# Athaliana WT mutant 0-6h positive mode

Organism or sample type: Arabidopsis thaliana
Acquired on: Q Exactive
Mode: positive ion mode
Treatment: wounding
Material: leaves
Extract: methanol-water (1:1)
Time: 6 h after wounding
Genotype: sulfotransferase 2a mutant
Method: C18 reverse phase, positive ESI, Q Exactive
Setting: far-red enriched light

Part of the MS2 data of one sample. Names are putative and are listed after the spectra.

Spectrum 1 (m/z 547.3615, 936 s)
159.117; 348 <C12H15+> / 145.101; 301 <C11H13+> / 133.101; 249 <C10H13+> / 131.085; 364 <C10H11+> / 129.070; 254 / 121.101; 257 <C9H13+> / 119.086; 469 <C9H11+> / 117.070; 416 / 107.086; 260 <C8H11+> / 105.070; 608 <C8H9+> / 95.086; 430 <C7H11+> / 93.070; 814 <C7H9+> / 91.055; 955 <C7H7+> / 81.070; 842 <C6H9+> / 79.055; 912 / 69.070; 314 <C5H9+> / 67.055; 999 <C5H7+> / 55.055; 566 <C4H7+>
Spectrum 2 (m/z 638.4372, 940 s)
497.419; 999 <C30H57O5+> / 313.273; 179 <C19H37O3+> / 241.179; 483 / 239.237; 197 <C16H31O+> / 167.143; 384 <C11H19O+> / 149.132; 531 <C11H17+> / 109.101; 196 <C8H13+> / 107.086; 177 <C8H11+> / 95.086; 390 <C7H11+> / 93.070; 208 <C7H9+> / 85.102; 174 <C6H13+> / 83.086; 482 <C6H11+> / 81.070; 470 <C6H9+> / 71.086; 332 <C5H11+> / 69.070; 589 <C5H9+> / 67.055; 331 <C5H7+> / 57.070; 523 <C4H9+> / 55.055; 614 <C4H7+>
Spectrum 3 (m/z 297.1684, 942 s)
297.169; 302 <C16H25O5+ (precursor)> / 223.133; 798 <C13H19O3+ (C3H6O2 lost)> / 189.112; 260 <C9H17O4+> / 125.096; 503 <C8H13O+> / 117.070; 277 <C9H9+> / 107.086; 376 <C8H11+> / 105.070; 317 <C8H9+> / 97.102; 417 <C7H13+> / 95.049; 470 <C6H7O+> / 93.070; 527 <C7H9+> / 91.055; 683 <C7H7+> / 81.070; 834 <C6H9+> / 79.055; 941 <C6H7+> / 69.070; 264 <C5H9+> / 69.034; 250 <C4H5O+> / 67.055; 999 <C5H7+> / 57.034; 461 <C3H5O+> / 55.055; 902 <C4H7+>
Spectrum 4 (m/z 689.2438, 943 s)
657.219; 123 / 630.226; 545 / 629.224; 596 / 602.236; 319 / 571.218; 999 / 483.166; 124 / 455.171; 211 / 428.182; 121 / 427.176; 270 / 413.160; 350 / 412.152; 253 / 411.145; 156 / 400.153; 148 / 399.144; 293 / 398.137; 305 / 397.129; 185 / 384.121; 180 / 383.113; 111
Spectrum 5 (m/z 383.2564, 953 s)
165.091; 275 <C10H13O2+> / 157.101; 321 <C12H13+> / 151.075; 290 / 145.101; 349 <C11H13+> / 142.078; 322 <C11H10+•> / 131.085; 291 <C10H11+> / 123.081; 269 <C8H11O+> / 121.101; 369 <C9H13+> / 119.086; 573 <C9H11+> / 107.086; 406 <C8H11+> / 105.070; 983 <C8H9+> / 95.086; 320 <C7H11+> / 95.049; 386 <C6H7O+> / 93.070; 999 <C7H9+> / 91.055; 795 <C7H7+> / 81.070; 349 <C6H9+> / 79.055; 465 <C6H7+> / 67.055; 377 <C5H7+>
Spectrum 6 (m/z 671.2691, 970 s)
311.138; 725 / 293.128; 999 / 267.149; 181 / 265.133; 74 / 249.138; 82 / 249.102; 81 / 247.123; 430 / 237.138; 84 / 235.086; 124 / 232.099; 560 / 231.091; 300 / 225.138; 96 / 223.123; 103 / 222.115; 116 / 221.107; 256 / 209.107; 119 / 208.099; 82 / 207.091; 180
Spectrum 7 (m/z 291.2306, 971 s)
291.232; 223 <C19H31O2+ (precursor)> / 259.205; 128 / 149.132; 335 <C11H17+> / 135.117; 462 <C10H15+> / 133.101; 160 <C10H13+> / 121.101; 489 <C9H13+> / 119.086; 225 <C9H11+> / 107.086; 509 <C8H11+> / 105.070; 279 <C8H9+> / 95.086; 332 <C7H11+> / 95.049; 285 <C6H7O+> / 93.070; 951 <C7H9+> / 91.055; 590 <C7H7+> / 81.070; 599 <C6H9+> / 79.055; 999 <C6H7+> / 69.070; 165 <C5H9+> / 67.055; 477 <C5H7+> / 55.055; 237 <C4H7+>
Spectrum 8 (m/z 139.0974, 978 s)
139.098; 999 <C6H11N4+ (precursor)> / 122.079; 84 / 122.071; 353 <C6H8N3+ (NH3 lost)> / 112.087; 96 <C5H10N3+ (HCN lost)> / 111.092; 96 / 98.072; 135 <C4H8N3+ (C2H3N lost)> / 97.076; 318 <C5H9N2+ (CH2N2 lost)> / 96.081; 152 / 96.056; 108 <C4H6N3+ (C2H5N lost)> / 95.061; 87 <C5H7N2+ (CH4N2 lost)> / 94.065; 93 / 81.045; 118 <C4H5N2+ (C2H6N2 lost)> / 80.050; 121 <C5H6N+ (CH5N3 lost)> / 72.081; 112 <C4H10N+ (C2HN3 lost)> / 70.066; 173 <C4H8N+ (C2H3N3 lost)> / 69.045; 73 <C3H5N2+ (C3H6N2 lost)> / 56.050; 146 <C3H6N+ (C3H5N3 lost)> / 55.055; 111 <C4H7+ (C2H4N4 lost)>

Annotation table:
1 (547.3615): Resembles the [M+H]+ spectrum of Cucurbitacin q1 (CC(=O)OC(C)(C)C=CC(=O)C(C)(O)C1C(O)CC2(C)C3CC=C4C(CC(O)C(O)C4(C)C)C3(C)C(=O)CC12C, m/z 561.3422); the precursor differs by +H2 -O. (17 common, 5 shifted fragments) Formula C32H50O7, [M+H]+. Treat the relationship as a lead only.
2 (638.4372): Ion formula C32H65NO9P+; adduct and structure open.
3 (297.1684): Ion formula C16H25O5+; adduct and structure open.
4 (689.2438): Unassigned.
5 (383.2564): Level 3: related to the [M+H]+ ion of Tibolone, C#CC1(O)CCC2C3C(C)CC4=C(CCC(=O)C4)C3CCC21C, with +C4H6O (+70.0419 Da). 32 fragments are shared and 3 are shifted. Ion C25H35O3+, neutral C25H34O3. The link is tentative.
6 (671.2691): Unassigned.
7 (291.2306): Ion formula C19H31O2+; adduct and structure open. Likely class: Fatty Acyls.
8 (139.0974): Ion formula C6H11N4+; adduct and structure open.
